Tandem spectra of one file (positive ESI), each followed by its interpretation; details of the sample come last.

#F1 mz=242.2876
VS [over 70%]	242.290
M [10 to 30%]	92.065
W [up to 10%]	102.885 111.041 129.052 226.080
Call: No annotation. It comes off at 3.2 min.

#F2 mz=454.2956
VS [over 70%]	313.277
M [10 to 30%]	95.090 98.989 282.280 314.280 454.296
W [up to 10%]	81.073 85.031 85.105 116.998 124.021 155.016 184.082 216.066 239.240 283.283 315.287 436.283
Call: LPE 16:0, C21H44NO7P, [M+H]+; lysophosphatidylethanolamine by its class-specific fragments. It comes off at 3.0 min.

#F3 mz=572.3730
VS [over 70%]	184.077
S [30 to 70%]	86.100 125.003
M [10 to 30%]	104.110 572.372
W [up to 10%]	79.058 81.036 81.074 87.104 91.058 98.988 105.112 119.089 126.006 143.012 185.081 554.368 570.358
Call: Lipid LPC 22:4 (C30H54NO7P, [M+H]+); chains and positions are not fixed. Estimated probability 0.94. It comes off at 3.1 min.

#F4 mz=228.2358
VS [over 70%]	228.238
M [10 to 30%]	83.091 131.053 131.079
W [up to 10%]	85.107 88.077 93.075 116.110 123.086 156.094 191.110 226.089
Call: No annotation. It comes off at 3.3 min.

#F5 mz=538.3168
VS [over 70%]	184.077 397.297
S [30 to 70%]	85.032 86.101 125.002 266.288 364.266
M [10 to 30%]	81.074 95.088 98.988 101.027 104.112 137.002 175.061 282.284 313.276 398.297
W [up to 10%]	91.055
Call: Peaks explained: 397.297 C23H41O5+, 364.266 C18H38NO6+, 175.061 C7H11O5+, 91.055 C7H7+. Composition C25H49NO9P+; not identified further. Class: Glycerophospholipids. Estimated probability 0.90. It comes off at 3.1 min.

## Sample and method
Species: Mus musculus
Mass spectrometer: maXis
Preparation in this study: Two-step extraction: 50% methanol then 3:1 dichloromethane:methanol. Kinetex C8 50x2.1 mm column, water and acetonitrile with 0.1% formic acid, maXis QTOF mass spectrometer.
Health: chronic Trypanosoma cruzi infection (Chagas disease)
Material: heart tissue
Study: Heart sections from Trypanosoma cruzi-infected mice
